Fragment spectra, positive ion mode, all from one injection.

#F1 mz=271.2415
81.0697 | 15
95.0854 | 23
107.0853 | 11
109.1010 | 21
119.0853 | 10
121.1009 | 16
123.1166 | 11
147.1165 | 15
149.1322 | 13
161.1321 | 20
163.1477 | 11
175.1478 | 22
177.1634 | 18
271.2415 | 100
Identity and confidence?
The ion is C20H31+. Confidence 1.00. Observed at 6.3 min.
Annotated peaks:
81.0697: C6H9+
95.0854: C7H11+
107.0853: C8H11+
109.1010: C8H13+
119.0853: C9H11+
121.1009: C9H13+
123.1166: C9H15+
147.1165: C11H15+
149.1322: C11H17+
161.1321: C12H17+
163.1477: C12H19+
175.1478: C13H19+ (loss of C7H12)
177.1634: C13H21+ (loss of C7H10)
271.2415: precursor

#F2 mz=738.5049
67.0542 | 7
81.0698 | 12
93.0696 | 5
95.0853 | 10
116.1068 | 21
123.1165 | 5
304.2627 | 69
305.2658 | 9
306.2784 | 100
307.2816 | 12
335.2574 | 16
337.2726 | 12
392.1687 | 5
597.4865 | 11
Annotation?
Likely formula C41H72NO8P ([M+H]+, ion C41H73NO8P+). Likely class: Glycerophospholipids. Confidence 0.95. Observed at 7.9 min.
Possible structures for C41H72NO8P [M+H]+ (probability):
CCC=CCC=CCC=CCCCCCCCC(=O)OCC(O)COP(=O)(O)OCCNC(=O)CCCCCCCC=CCC=CCCCCC 0.30
not listed 0.70
Annotated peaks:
67.0542: C5H7+
81.0698: C6H9+
93.0696: C7H9+
95.0853: C7H11+
116.1068: C6H14NO+
123.1165: C9H15+
304.2627: C20H34NO+
306.2784: C20H36NO+
335.2574: C21H35O3+
337.2726: C21H37O3+
597.4865: C39H65O4+

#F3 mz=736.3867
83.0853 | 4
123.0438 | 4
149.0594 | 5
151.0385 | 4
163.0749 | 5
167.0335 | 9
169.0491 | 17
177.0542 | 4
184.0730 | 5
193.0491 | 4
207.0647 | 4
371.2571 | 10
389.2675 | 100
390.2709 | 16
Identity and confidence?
Unknown. Observed at 7.2 min.

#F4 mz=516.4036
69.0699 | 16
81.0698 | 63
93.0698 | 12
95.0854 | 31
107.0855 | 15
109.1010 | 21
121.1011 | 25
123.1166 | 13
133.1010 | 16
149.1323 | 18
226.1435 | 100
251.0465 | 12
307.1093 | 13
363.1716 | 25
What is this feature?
The ion is C32H54NO4+. Confidence 0.97. Observed at 7.7 min.
Annotated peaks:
69.0699: C5H9+
81.0698: C6H9+
93.0698: C7H9+
95.0854: C7H11+
107.0855: C8H11+
109.1010: C8H13+
121.1011: C9H13+
123.1166: C9H15+
133.1010: C10H13+
149.1323: C11H17+
226.1435: C12H20NO3+

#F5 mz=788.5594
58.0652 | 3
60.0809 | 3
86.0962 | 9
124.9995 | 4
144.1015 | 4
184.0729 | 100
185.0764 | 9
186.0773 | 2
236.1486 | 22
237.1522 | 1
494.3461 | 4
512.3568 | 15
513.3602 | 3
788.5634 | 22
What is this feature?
Lipid: PC O-38:8 (C46H78NO7P, [M+H]+). Only the total of carbons and double bonds is known. Observed at 8.4 min.
Annotated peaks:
86.0962: C5H12N+
124.9995: C2H6O4P+
144.1015: C7H14NO2+
184.0729: C5H15NO4P+
788.5634: precursor

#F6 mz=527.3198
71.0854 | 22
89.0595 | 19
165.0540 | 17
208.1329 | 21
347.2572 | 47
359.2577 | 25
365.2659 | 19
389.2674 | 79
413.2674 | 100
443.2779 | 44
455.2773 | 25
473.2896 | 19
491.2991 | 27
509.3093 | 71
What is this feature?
Likely formula C28H46O9 ([M+H]+, ion C28H47O9+). Confidence 0.96. Observed at 7.0 min.
Annotated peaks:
71.0854: C5H11+
89.0595: C4H9O2+
165.0540: C9H9O3+
347.2572: C22H35O3+
359.2577: C23H35O3+
389.2674: C24H37O4+
413.2674: C26H37O4+
443.2779: C27H39O5+ (loss of CH8O4)
455.2773: C28H39O5+ (loss of H8O4)
473.2896: C28H41O6+ (loss of 3 H2O)
491.2991: C28H43O7+ (loss of 2 H2O)
509.3093: C28H45O8+ (loss of H2O)

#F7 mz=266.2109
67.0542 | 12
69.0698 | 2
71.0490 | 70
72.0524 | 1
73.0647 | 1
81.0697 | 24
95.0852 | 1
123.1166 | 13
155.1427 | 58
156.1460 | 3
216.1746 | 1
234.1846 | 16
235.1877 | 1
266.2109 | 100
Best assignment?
The ion is C16H28NO2+. Confidence 0.90. Observed at 5.9 min.
Annotated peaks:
67.0542: C5H7+
71.0490: C4H7O+
81.0697: C6H9+
123.1166: C9H15+
155.1427: C10H19O+
234.1846: C15H24NO+ (loss of CH4O)
266.2109: precursor

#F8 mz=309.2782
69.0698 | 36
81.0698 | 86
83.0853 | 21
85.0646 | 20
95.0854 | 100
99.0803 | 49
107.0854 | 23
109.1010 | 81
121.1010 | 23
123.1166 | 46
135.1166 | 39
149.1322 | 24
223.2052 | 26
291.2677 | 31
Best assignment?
The ion is C20H37O2+. Likely class: Fatty Acyls. Confidence 1.00. Observed at 5.9 min.
Annotated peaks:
69.0698: C5H9+
81.0698: C6H9+
83.0853: C6H11+
85.0646: C5H9O+
95.0854: C7H11+
99.0803: C6H11O+
107.0854: C8H11+
109.1010: C8H13+
121.1010: C9H13+
123.1166: C9H15+
135.1166: C10H15+
149.1322: C11H17+
223.2052: C15H27O+ (loss of C5H10O)
291.2677: C20H35O+ (loss of H2O)

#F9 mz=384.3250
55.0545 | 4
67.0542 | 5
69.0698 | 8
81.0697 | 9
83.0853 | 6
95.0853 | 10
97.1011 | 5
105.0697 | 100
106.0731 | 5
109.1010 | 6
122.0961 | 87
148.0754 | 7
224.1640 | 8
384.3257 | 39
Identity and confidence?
Likely formula C26H41NO ([M+H]+, ion C26H42NO+). Confidence 0.73. Observed at 8.6 min.
Annotated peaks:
55.0545: C4H7+
67.0542: C5H7+
69.0698: C5H9+
81.0697: C6H9+
83.0853: C6H11+
95.0853: C7H11+
97.1011: C7H13+
105.0697: C8H9+
109.1010: C8H13+
122.0961: C8H12N+
148.0754: C9H10NO+
384.3257: precursor

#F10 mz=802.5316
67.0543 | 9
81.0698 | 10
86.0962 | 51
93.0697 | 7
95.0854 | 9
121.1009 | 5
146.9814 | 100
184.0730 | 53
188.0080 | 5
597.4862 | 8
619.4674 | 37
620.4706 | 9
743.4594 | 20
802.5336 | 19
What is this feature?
The ion is C44H78NNaO8P+. Likely class: Glycerophospholipids. Confidence 0.97. Observed at 8.1 min.
Annotated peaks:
67.0543: C5H7+
81.0698: C6H9+
86.0962: C5H12N+
93.0697: C7H9+
95.0854: C7H11+
121.1009: C9H13+
146.9814: C2H5NaO4P+
188.0080: C4H8NNaO4P+
743.4594: C41H69NaO8P+ (loss of C3H9N)
802.5336: precursor

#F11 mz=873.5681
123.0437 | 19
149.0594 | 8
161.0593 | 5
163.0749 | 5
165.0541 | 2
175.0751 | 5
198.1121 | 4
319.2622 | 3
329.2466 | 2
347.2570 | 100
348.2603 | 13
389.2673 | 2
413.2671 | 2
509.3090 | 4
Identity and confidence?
Unknown. Observed at 7.2 min.

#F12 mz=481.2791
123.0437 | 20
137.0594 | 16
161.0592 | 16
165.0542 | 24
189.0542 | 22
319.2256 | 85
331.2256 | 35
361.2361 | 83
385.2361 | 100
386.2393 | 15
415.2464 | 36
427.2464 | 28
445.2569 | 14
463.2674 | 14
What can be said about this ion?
The ion is C26H41O8+. Confidence 0.97. Observed at 6.7 min.
Annotated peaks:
123.0437: C7H7O2+
137.0594: C8H9O2+
161.0592: C10H9O2+
165.0542: C9H9O3+
189.0542: C11H9O3+
319.2256: C20H31O3+
331.2256: C21H31O3+
361.2361: C22H33O4+
385.2361: C24H33O4+ (loss of C2H8O4)
415.2464: C25H35O5+ (loss of CH6O3)
427.2464: C26H35O5+ (loss of 3 H2O)
445.2569: C26H37O6+ (loss of 2 H2O)
463.2674: C26H39O7+ (loss of H2O)

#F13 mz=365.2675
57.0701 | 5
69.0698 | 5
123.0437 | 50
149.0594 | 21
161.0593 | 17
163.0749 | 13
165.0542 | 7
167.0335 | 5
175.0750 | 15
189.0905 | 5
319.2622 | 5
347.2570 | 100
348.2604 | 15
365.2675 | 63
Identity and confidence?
The ion is C22H37O4+. Likely class: Benzene and substituted derivatives. Confidence 1.00. Observed at 7.2 min.
Annotated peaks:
57.0701: C4H9+
69.0698: C5H9+
123.0437: C7H7O2+
149.0594: C9H9O2+
161.0593: C10H9O2+
163.0749: C10H11O2+
165.0542: C9H9O3+
167.0335: C8H7O4+
175.0750: C11H11O2+
189.0905: C12H13O2+
319.2622: C21H35O2+ (loss of CH2O2)
347.2570: C22H35O3+ (loss of H2O)
365.2675: precursor

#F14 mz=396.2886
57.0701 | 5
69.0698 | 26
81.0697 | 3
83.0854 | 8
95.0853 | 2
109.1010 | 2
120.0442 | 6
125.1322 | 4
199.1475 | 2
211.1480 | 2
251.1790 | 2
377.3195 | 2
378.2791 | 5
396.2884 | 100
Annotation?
The ion is C26H38NO2+. Confidence 0.99. Observed at 8.9 min.
Annotated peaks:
57.0701: C4H9+
69.0698: C5H9+
81.0697: C6H9+
83.0854: C6H11+
95.0853: C7H11+
109.1010: C8H13+
120.0442: C7H6NO+
125.1322: C9H17+
199.1475: C15H19+
211.1480: C16H19+
251.1790: C19H23+
378.2791: C26H36NO+ (loss of H2O)
396.2884: precursor

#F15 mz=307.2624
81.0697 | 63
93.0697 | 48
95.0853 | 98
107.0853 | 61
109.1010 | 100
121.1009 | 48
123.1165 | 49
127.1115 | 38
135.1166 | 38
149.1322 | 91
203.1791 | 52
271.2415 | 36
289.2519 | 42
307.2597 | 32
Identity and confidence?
The ion is C20H35O2+. Confidence 1.00. Observed at 5.6 min.
Annotated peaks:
81.0697: C6H9+
93.0697: C7H9+
95.0853: C7H11+
107.0853: C8H11+
109.1010: C8H13+
121.1009: C9H13+
123.1165: C9H15+
127.1115: C8H15O+
135.1166: C10H15+
149.1322: C11H17+
203.1791: C15H23+
271.2415: C20H31+ (loss of 2 H2O)
289.2519: C20H33O+ (loss of H2O)
307.2597: precursor

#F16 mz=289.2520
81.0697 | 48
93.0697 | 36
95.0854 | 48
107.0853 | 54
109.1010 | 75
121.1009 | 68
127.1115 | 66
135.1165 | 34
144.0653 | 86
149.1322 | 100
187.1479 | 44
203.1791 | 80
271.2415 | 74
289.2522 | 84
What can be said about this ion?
The ion is C20H33O+. Confidence 1.00. May be an in-source fragment of F15. Observed at 5.7 min.
Annotated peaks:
81.0697: C6H9+
93.0697: C7H9+
95.0854: C7H11+
107.0853: C8H11+
109.1010: C8H13+
121.1009: C9H13+
127.1115: C8H15O+
135.1165: C10H15+
149.1322: C11H17+
187.1479: C14H19+
203.1791: C15H23+ (loss of C5H10O)
271.2415: C20H31+ (loss of H2O)
289.2522: precursor

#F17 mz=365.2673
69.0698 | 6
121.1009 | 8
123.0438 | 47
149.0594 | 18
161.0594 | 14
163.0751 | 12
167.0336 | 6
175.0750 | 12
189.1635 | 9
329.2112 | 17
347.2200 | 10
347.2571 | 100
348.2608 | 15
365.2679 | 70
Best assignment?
The ion is C22H37O4+. Likely class: Benzene and substituted derivatives. Confidence 1.00. Observed at 6.6 min.
Annotated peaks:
69.0698: C5H9+
121.1009: C9H13+
123.0438: C7H7O2+
149.0594: C9H9O2+
161.0594: C10H9O2+
163.0751: C10H11O2+
167.0336: C8H7O4+
175.0750: C11H11O2+
189.1635: C14H21+
347.2571: C22H35O3+ (loss of H2O)
365.2679: precursor

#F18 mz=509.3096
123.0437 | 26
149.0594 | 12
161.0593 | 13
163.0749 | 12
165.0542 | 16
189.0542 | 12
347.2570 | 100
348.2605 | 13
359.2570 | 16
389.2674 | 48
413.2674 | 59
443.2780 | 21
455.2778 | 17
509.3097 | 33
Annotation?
The ion is C28H45O8+. Confidence 0.98. Observed at 7.0 min.
Annotated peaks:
123.0437: C7H7O2+
149.0594: C9H9O2+
161.0593: C10H9O2+
163.0749: C10H11O2+
165.0542: C9H9O3+
189.0542: C11H9O3+
347.2570: C22H35O3+
359.2570: C23H35O3+
389.2674: C24H37O4+
413.2674: C26H37O4+ (loss of C2H8O4)
443.2780: C27H39O5+ (loss of CH6O3)
455.2778: C28H39O5+ (loss of 3 H2O)
509.3097: precursor

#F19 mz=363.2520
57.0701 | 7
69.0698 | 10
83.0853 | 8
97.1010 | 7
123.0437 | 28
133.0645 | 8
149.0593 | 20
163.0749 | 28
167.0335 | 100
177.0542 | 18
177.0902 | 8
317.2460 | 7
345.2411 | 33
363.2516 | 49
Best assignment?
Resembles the [M+H]+ spectrum of Ginkgolic acid (CCCCCCC=CCCCCCCCc1cccc(O)c1C(=O)O, m/z 347.2581); the precursor differs by +O. Ion C22H35O4+, neutral C22H34O4. Probably an extra oxygen (hydroxylated or oxidized form); the site is not known. The formula is firmer than the structure. Observed at 6.8 min.
Annotated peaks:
57.0701: C4H9+
69.0698: C5H9+
83.0853: C6H11+
97.1010: C7H13+
123.0437: C7H7O2+
133.0645: C9H9O+
149.0593: C9H9O2+
163.0749: C10H11O2+
167.0335: C8H7O4+
177.0542: C10H9O3+
177.0902: C11H13O2+
317.2460: C21H33O2+ (loss of CH2O2)
345.2411: C22H33O3+ (loss of H2O)
363.2516: precursor

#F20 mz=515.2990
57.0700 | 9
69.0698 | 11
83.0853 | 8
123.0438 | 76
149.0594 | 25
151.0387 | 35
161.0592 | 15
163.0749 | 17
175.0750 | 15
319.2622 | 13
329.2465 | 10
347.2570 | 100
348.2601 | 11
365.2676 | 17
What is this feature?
The ion is C30H43O7+. Confidence 0.99. Observed at 7.2 min.
Annotated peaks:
57.0700: C4H9+
69.0698: C5H9+
83.0853: C6H11+
123.0438: C7H7O2+
149.0594: C9H9O2+
151.0387: C8H7O3+
161.0592: C10H9O2+
163.0749: C10H11O2+
175.0750: C11H11O2+
319.2622: C21H35O2+
329.2465: C22H33O2+
347.2570: C22H35O3+
365.2676: C22H37O4+

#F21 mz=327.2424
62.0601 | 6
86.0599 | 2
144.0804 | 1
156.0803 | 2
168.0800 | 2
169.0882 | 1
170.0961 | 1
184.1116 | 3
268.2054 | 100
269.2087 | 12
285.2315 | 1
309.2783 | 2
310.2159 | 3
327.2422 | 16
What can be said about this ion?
The ion is C21H31N2O+. Confidence 0.99. Observed at 7.1 min.
Annotated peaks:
62.0601: C2H8NO+
268.2054: C19H26N+ (loss of C2H5NO)
327.2422: precursor

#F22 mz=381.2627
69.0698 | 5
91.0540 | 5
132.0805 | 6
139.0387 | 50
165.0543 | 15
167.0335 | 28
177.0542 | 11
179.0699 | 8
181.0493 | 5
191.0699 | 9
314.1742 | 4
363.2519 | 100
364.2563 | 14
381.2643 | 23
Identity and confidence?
The ion is C22H37O5+. Confidence 0.99. Observed at 7.0 min.
Annotated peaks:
69.0698: C5H9+
91.0540: C7H7+
139.0387: C7H7O3+
165.0543: C9H9O3+
167.0335: C8H7O4+
177.0542: C10H9O3+
179.0699: C10H11O3+
181.0493: C9H9O4+
191.0699: C11H11O3+
363.2519: C22H35O4+ (loss of H2O)
381.2643: precursor

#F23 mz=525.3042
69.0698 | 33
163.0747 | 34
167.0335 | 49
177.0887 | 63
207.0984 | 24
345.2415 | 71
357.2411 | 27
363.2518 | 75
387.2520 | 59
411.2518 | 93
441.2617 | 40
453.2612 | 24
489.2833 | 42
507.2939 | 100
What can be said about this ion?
The ion is C28H45O9+. Confidence 0.97. Observed at 6.8 min.
Annotated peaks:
69.0698: C5H9+
163.0747: C10H11O2+
167.0335: C8H7O4+
345.2415: C22H33O3+
357.2411: C23H33O3+
363.2518: C22H35O4+
387.2520: C24H35O4+
411.2518: C26H35O4+
441.2617: C27H37O5+ (loss of CH8O4)
453.2612: C28H37O5+ (loss of H8O4)
489.2833: C28H41O7+ (loss of 2 H2O)
507.2939: C28H43O8+ (loss of H2O)

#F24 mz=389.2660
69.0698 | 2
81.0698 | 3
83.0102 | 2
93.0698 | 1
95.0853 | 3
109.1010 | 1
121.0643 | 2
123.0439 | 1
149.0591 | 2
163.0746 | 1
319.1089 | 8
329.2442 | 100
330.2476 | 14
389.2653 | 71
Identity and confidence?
Likely formula C22H38O4 ([M+Na]+, ion C22H38NaO4+). Likely class: Prenol lipids. Confidence 0.96. Observed at 6.6 min.
Possible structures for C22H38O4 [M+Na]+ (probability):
CC(=O)OC1(C)CCC2C(C)(C)CCCC2(C)C1CCC(C)CC(=O)O 0.07
C=CC(C)(O)CCC1C(C)(O)CC(OC(C)=O)C2C(C)(C)CCCC21C 0.05
not listed 0.88
Annotated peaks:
329.2442: C20H34NaO2+ (loss of C2H4O2)
389.2653: precursor

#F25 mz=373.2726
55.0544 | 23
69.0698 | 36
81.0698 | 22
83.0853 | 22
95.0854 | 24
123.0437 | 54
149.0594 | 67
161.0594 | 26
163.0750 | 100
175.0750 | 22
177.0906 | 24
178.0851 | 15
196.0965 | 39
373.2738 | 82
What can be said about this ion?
The ion is C24H37O3+. Confidence 1.00. Observed at 7.4 min.
Annotated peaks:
55.0544: C4H7+
69.0698: C5H9+
81.0698: C6H9+
83.0853: C6H11+
95.0854: C7H11+
123.0437: C7H7O2+
149.0594: C9H9O2+
161.0594: C10H9O2+
163.0750: C10H11O2+
175.0750: C11H11O2+
177.0906: C11H13O2+
373.2738: precursor

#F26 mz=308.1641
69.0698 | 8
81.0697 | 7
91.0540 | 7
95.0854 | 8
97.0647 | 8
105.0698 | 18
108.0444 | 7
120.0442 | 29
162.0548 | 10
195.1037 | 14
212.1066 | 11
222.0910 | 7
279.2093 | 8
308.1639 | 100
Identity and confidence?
Tentative composition C20H22NO2+. Confidence 0.75. Observed at 6.3 min.
Annotated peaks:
69.0698: C5H9+
81.0697: C6H9+
91.0540: C7H7+
95.0854: C7H11+
97.0647: C6H9O+
105.0698: C8H9+
108.0444: C6H6NO+
120.0442: C7H6NO+
162.0548: C9H8NO2+
195.1037: C14H13N+•
212.1066: C14H14NO+ (loss of C6H8O)
222.0910: C15H12NO+ (loss of C5H10O)
308.1639: precursor

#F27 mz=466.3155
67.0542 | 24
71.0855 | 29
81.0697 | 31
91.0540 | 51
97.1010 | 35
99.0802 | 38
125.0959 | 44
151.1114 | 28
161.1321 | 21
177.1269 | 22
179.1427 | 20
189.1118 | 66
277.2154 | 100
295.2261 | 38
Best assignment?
Tentative composition C26H44NO6+. Confidence 0.89. Observed at 6.0 min.
Annotated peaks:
67.0542: C5H7+
71.0855: C5H11+
81.0697: C6H9+
91.0540: C7H7+
97.1010: C7H13+
99.0802: C6H11O+
125.0959: C8H13O+
151.1114: C10H15O+
161.1321: C12H17+
177.1269: C12H17O+
179.1427: C12H19O+
189.1118: C9H17O4+
277.2154: C18H29O2+
295.2261: C18H31O3+

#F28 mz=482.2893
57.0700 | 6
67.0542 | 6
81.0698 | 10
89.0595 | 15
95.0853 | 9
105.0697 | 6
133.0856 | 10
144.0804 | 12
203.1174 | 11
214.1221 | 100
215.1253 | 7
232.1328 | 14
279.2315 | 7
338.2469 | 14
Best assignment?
Precursor ion composition C29H40NO5+; no structure assigned. Observed at 7.5 min.
Annotated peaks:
57.0700: C4H9+
67.0542: C5H7+
81.0698: C6H9+
95.0853: C7H11+
105.0697: C8H9+
144.0804: C10H10N+
214.1221: C14H16NO+
232.1328: C14H18NO2+
279.2315: C18H31O2+
338.2469: C23H32NO+

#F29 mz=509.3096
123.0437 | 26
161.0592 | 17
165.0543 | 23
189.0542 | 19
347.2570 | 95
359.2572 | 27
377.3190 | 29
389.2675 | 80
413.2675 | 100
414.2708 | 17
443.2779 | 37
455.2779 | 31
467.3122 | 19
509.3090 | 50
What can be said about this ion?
The ion is C28H45O8+. Confidence 0.98. Observed at 7.5 min.
Annotated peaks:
123.0437: C7H7O2+
161.0592: C10H9O2+
165.0543: C9H9O3+
189.0542: C11H9O3+
347.2570: C22H35O3+
359.2572: C23H35O3+
389.2675: C24H37O4+
413.2675: C26H37O4+ (loss of C2H8O4)
443.2779: C27H39O5+ (loss of CH6O3)
455.2779: C28H39O5+ (loss of 3 H2O)
509.3090: precursor

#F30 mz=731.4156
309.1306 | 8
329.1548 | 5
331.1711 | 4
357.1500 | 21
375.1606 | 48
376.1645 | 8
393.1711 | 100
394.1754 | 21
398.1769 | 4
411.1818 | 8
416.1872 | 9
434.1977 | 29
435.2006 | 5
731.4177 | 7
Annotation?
No confident match or formula. Observed at 5.6 min.

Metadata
Organism: Alternaria
MS platform: Q Exactive
Study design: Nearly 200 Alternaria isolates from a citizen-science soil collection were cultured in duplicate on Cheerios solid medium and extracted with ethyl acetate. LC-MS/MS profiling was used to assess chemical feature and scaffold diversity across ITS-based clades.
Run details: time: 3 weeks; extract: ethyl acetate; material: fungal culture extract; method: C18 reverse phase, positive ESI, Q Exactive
Data set: Chemical and Genetic Fungal Diversity
MassIVE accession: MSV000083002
